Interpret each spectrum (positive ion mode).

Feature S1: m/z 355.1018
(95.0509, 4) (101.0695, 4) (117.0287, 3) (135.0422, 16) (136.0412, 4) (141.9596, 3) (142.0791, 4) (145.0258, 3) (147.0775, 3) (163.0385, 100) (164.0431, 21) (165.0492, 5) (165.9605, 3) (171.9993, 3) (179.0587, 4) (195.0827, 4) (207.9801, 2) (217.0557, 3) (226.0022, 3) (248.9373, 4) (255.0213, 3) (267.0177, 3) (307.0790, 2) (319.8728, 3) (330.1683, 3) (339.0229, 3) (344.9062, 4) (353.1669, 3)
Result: The ion is C16H19O9+. Likely class: Cinnamic acids and derivatives. Confidence 1.00. Observed at 102 s.
Possible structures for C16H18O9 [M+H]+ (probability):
  Chlorogenic Acid, O=C(C=Cc1ccc(O)c(O)c1)OC1CC(O)(C(=O)O)CC(O)C1O 35%
  O=COC1(O)CC(O)C(O)C(OC(=O)C=Cc2ccc(O)c(O)c2)C1 7%
  Cryptochlorogenic acid, O=C(C=Cc1ccc(O)c(O)c1)OC1C(O)CC(O)(C(=O)O)CC1O 6%
  O=COC1(O)CC(O)C(OC(=O)C=Cc2ccc(O)c(O)c2)C(O)C1 4%
  O=C(O)C1(O)CC(O)C(O)C(O)(C(=O)C=Cc2ccc(O)c(O)c2)C1 3%
  something else 45%
Peak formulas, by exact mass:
  163.0385 C9H7O3+

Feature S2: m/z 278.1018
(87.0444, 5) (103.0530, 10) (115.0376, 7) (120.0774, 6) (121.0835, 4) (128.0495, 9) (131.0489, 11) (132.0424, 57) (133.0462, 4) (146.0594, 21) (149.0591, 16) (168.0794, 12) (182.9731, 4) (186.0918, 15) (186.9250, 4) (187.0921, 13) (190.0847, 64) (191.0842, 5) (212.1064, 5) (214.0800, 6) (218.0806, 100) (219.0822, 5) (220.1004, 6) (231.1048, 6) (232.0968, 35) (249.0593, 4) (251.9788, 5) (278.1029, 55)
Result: The ion is C14H16NO5+. Confidence 0.99. Observed at 123 s.
Peak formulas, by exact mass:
  87.0444 C4H7O2+
  103.0530 C8H7+
  128.0495 C9H6N+
  131.0489 C9H7O+
  146.0594 C9H8NO+
  149.0591 C9H9O2+
  168.0794 C12H10N+
  218.0806 C12H12NO3+ loss of C2H4O2
  232.0968 C13H14NO3+ loss of CH2O2
  278.1029 precursor

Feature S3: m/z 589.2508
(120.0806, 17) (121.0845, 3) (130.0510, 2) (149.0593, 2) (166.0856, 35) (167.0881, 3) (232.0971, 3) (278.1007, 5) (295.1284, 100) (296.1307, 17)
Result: The ion is C28H37N4O10+. Confidence 1.00. Observed at 124 s.
Peak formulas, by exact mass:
  120.0806 C8H10N+
  166.0856 C9H12NO2+
  278.1007 C14H16NO5+
  295.1284 C14H19N2O5+

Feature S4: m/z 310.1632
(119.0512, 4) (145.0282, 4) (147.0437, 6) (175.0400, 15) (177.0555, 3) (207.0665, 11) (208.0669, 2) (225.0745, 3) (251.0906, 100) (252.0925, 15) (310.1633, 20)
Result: Level 2: Sinapine | C16H24NO5 | [M]+ | COc1cc(C=CC(=O)OCC[N+](C)(C)C)cc(OC)c1O. Compound class: Phenylpropanoids and polyketides > Cinnamic acids and derivatives. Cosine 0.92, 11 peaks. Observed at 148 s.
Peak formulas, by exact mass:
  147.0437 C9H7O2+ coumaroyl acylium
  251.0906 C13H15O5+ (*CCOC(=O)C=Cc1cc(OC)c(O)c(OC)c1)
  310.1633 precursor

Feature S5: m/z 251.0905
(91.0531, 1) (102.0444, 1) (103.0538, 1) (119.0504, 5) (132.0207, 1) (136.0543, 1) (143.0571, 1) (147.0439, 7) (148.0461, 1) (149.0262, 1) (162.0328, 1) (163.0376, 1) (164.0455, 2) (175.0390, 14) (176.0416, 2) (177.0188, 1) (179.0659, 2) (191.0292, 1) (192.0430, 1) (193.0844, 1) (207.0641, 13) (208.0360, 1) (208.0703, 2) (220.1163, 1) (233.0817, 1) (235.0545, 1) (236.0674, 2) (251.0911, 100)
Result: The ion is C13H15O5+. Confidence 1.00. Observed at 153 s.
Peak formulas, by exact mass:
  91.0531 C7H7+
  103.0538 C8H7+
  147.0439 C9H7O2+
  163.0376 C9H7O3+ loss of C4H8O2
  164.0455 C9H8O3+•
  175.0390 C10H7O3+ loss of C3H8O2
  193.0844 C11H13O3+ loss of C2H2O2
  207.0641 C11H11O4+ loss of C2H4O
  236.0674 C12H12O5+•
  251.0911 precursor

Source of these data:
Organism: Homo sapiens
MS platform: maXis impact HD
Study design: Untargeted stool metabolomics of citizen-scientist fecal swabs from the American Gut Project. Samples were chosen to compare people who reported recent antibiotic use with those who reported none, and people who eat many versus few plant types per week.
Extract: 90% ethanol-water
Material: stool (fecal swab)
Method: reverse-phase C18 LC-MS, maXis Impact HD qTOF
Data set: American Gut Phase 1 - Metabolomics
